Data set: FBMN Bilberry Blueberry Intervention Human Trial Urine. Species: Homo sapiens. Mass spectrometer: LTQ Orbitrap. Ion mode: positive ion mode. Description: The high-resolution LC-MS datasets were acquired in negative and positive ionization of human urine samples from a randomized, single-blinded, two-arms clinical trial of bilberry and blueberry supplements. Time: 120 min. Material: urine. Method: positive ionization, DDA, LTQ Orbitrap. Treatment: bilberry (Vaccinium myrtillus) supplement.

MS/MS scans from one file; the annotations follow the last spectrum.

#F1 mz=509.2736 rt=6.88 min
297.2206:1000 <C21H29O+> | 315.2310:936 <C21H31O2+ (C6H10O7 lost)> | 279.2102:747 <C21H27+> | 333.2412:509 <C21H33O3+ (C6H8O6 lost)> |
269.2261:414 <C20H29+> | 341.3911:396 | 467.0692:280 | 143.0315:148 |
255.2090:137 | 262.7271:136 | 343.1522:130 | 192.8432:125 |
491.2641:122 <C27H39O8+ (H2O lost)> | 474.9471:116 | 197.1325:113 <C15H17+> | 307.6769:92 |
473.2518:89 <C27H37O7+ (2 H2O lost)> | 192.9011:83 | 192.9209:82 | 318.6945:81 |
353.1994:76 | 192.7896:75
#F2 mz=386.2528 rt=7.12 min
161.1320:1000 <C12H17+> | 179.1426:921 <C12H19O+> | 207.1373:768 <C13H19O2+ (C7H17NO4 lost)> | 281.1743:528 <C16H25O4+ (C4H11NO2 lost)> |
341.3793:397 | 309.1692:383 <C17H25O5+ (C3H11NO lost)> | 189.1267:313 <C13H17O+ (C7H19NO5 lost)> | 171.1160:189 <C13H15+> |
343.1573:138 | 143.0340:136 | 191.7682:136 | 225.1476:134 <C13H21O3+ (C7H15NO3 lost)> |
262.7306:112 | 128.9959:103 | 327.1830:101 | 348.9025:99 |
307.6810:99 | 128.9191:94 | 129.0174:92 <C5H5O4+> | 128.9286:91 |
133.1016:88 <C10H13+> | 129.0347:85
#F3 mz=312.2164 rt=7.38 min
253.1431:1000 <C14H21O4+ (C3H9N lost)> | 151.1116:357 <C10H15O+ (C7H15NO3 lost)> | 109.1006:153 <C8H13+> | 123.1163:137 <C9H15+ (C8H15NO4 lost)> |
133.1010:136 <C10H13+ (C7H17NO4 lost)> | 169.1218:110 <C10H17O2+ (C7H13NO2 lost)> | 157.0492:80 <C7H9O4+ (C10H21N lost)> | 128.9670:67 |
143.0339:65 | 262.7238:55 | 107.0851:53 <C8H11+> | 191.7692:52 |
192.8070:45 | 192.8329:43 | 129.0742:43 | 129.0103:41 |
192.8573:37 | 128.9872:37 | 85.0284:36 | 128.9960:34 |
192.9115:31 | 129.0232:31
#F4 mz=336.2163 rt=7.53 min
277.1429:1000 <C16H21O4+ (C3H9N lost)> | 175.1112:706 <C12H15O+ (C7H15NO3 lost)> | 133.1008:98 <C10H13+> | 147.1160:91 <C11H15+ (C8H15NO4 lost)> |
143.0370:74 | 131.0858:73 <C10H11+> | 129.0047:67 | 191.7716:60 |
192.8091:60 | 262.7345:58 | 129.0779:57 | 129.0206:53 |
193.1220:52 <C12H17O2+ (C7H13NO2 lost)> | 192.7703:47 | 129.1205:46 | 128.9608:46 |
307.6844:43 | 192.8351:42 | 128.9705:41 | 192.8872:40 |
173.0754:30 | 254.0968:29
#F5 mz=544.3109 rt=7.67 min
509.2732:1000 <C27H41O9+ (H2O + NH3 lost)> | 333.2418:685 <C21H33O3+> | 315.2310:263 <C21H31O2+> | 341.4020:84 |
491.2623:78 <C27H39O8+ (2 H2O + NH3 lost)> | 297.2208:77 <C21H29O+> | 467.0899:53 | 343.1711:35 |
262.7385:33 | 279.2108:32 | 143.0252:27 | 341.3552:23 |
192.8000:22
#F6 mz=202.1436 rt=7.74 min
156.1378:1000 <C9H18NO+ (CH2O2 lost)> | 184.1326:731 <C10H18NO2+ (H2O lost)> | 160.1328:354 <C8H18NO2+ (C2H2O lost)> | 114.1273:271 <C7H16N+ (C3H4O3 lost)> |
53.9939:225 | 54.0055:208 | 54.0183:168 | 53.9831:166 |
54.0351:139 | 54.0213:137 | 54.0471:127 | 53.9993:126 |
53.9804:123 | 54.0026:117 | 54.0603:111 | 53.9884:109 |
54.0716:104 | 54.0835:97 | 54.0390:96 | 53.9770:94 |
54.0151:94 | 54.0120:89
#F7 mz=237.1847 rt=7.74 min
219.1740:1000 <C15H23O+ (H2O lost)> | 181.0855:872 | 95.0852:635 <C7H11+ (C8H14O2 lost)> | 109.1008:592 <C8H13+ (C7H12O2 lost)> |
177.1633:458 <C13H21+ (C2H4O2 lost)> | 121.1009:385 <C9H13+ (C6H12O2 lost)> | 201.1635:326 <C15H21+ (2 H2O lost)> | 137.1321:323 <C10H17+ (C5H8O2 lost)> |
123.1164:226 <C9H15+ (C6H10O2 lost)> | 181.1221:205 <C11H17O2+ (C4H8 lost)> | 191.1791:189 <C14H23+ (CH2O2 lost)> | 107.0852:162 <C8H11+ (C7H14O2 lost)> |
81.0696:136 <C6H9+ (C9H16O2 lost)> | 177.1270:133 <C12H17O+ (C3H8O lost)> | 219.1377:130 | 191.1428:104 <C13H19O+ (C2H6O lost)> |
163.1115:102 <C11H15O+ (C4H10O lost)> | 167.1064:81 <C10H15O2+ (C5H10 lost)> | 135.1164:75 <C10H15+ (C5H10O2 lost)> | 159.1162:69 <C12H15+ (C3H10O2 lost)> |
175.1478:61 <C13H19+ (C2H6O2 lost)> | 141.0908:55 <C8H13O2+ (C7H12 lost)>
#F8 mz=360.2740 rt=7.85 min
181.1581:1000 <C12H21O+ (C7H17NO4 lost)> | 163.1475:969 <C12H19+ (C7H19NO5 lost)> | 199.1685:508 <C12H23O2+ (C7H15NO3 lost)> | 283.1899:342 <C16H27O4+ (C3H11NO lost)> |
341.3887:89 | 121.1008:73 <C9H13+> | 343.1920:53 | 107.0848:39 |
191.7709:37 | 341.3447:37 | 143.0356:36 | 135.1165:36 |
129.0692:33 | 128.9824:32 | 144.1013:32 | 192.7744:31 |
262.7297:29 | 192.8087:26 | 192.9029:25 | 192.8228:24 |
192.8732:24 | 348.9431:23
#F9 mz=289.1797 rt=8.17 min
271.1687:1000 <C18H23O2+ (H2O lost)> | 191.1062:852 <C12H15O2+ (C6H10O lost)> | 163.0749:726 <C10H11O2+ (C8H14O lost)> | 193.0852:377 <C11H13O3+ (C7H12 lost)> |
189.0908:305 <C12H13O2+ (C6H12O lost)> | 151.0750:280 <C9H11O2+ (C9H14O lost)> | 175.0748:202 <C11H11O2+ (C7H14O lost)> | 151.1110:107 <C10H15O+ (C8H10O2 lost)> |
143.0419:89 | 192.7843:86 | 177.0910:81 <C11H13O2+ (C7H12O lost)> | 109.1004:81 <C8H13+ (C10H12O3 lost)> |
192.8607:76 | 191.7791:76 | 261.1836:71 <C17H25O2+ (CO lost)> | 129.0268:70 |
262.7299:66 | 271.2073:64 | 128.9651:64 | 129.0365:60 |
128.9845:56 | 128.9572:51
#F10 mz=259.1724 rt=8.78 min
181.1582:1000 <C12H21O+ (C2H6OS lost)> | 163.1477:888 <C12H19+ (C2H8O2S lost)> | 199.1687:289 <C12H23O2+ (C2H4S lost)> | 171.1196:84 <C10H19S+ (C4H8O2 lost)> |
192.7792:43 | 81.0694:42 <C6H9+ (C8H18O2S lost)> | 107.0850:40 <C8H11+ (C6H16O2S lost)> | 143.0254:39 |
129.0553:38 | 97.1004:35 | 129.0668:33 | 129.0906:31 |
129.1136:30 | 125.0946:28 | 129.1579:27 | 123.1169:25 |
192.8882:25 | 129.0099:25 | 192.8451:23 | 128.9974:23 |
192.8589:23 | 94.9576:22
#F11 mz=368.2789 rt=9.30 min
189.1632:1000 <C14H21+ (C7H17NO4 lost)> | 207.1737:313 <C14H23O+ (C7H15NO3 lost)> | 133.1010:214 <C10H13+> | 143.0307:162 |
147.1163:156 <C11H15+> | 309.2053:135 <C18H29O4+ (C3H9N lost)> | 192.8595:122 | 192.7693:113 |
128.9901:112 | 192.8271:110 | 128.9773:108 | 192.7857:104 |
307.6732:102 | 353.1954:101 | 343.1575:100 | 192.9089:100 |
192.9364:98 | 129.0449:90 | 129.0928:85 | 129.1361:85 |
129.0214:84 | 348.9222:82

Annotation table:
F1 (509.2736): The ion is C27H41O9+.
F2 (386.2528): The ion is C20H36NO6+.
F3 (312.2164): The ion is C17H30NO4+. Class: Fatty Acyls.
F4 (336.2163): The ion is C19H30NO4+.
F5 (544.3109): Likely formula C27H42O10 ([M+NH4]+, ion C27H46NO10+). Class: Steroids and steroid derivatives.
F6 (202.1436): The ion is C10H20NO3+.
Candidates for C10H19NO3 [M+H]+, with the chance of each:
- N-Acetylaminooctanoic acid, CCCCCCC(NC(C)=O)C(=O)O 15%
- none of these 85%
F7 (237.1847): The ion is C15H25O2+.
Candidates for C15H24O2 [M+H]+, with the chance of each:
- farnesoic acid, CC(C)=CCCC(C)=CCCC(C)=CC(=O)O 9%
- Sanghuanglin, C=C1CCCC(C)(C)C1CCC(C)=CC(=O)O 5%
- none of these 86%
F8 (360.2740): The ion is C19H38NO5+.
F9 (289.1797): The ion is C18H25O3+.
F10 (259.1724): Level 4: C14H27O2S+.
F11 (368.2789): The ion is C21H38NO4+.
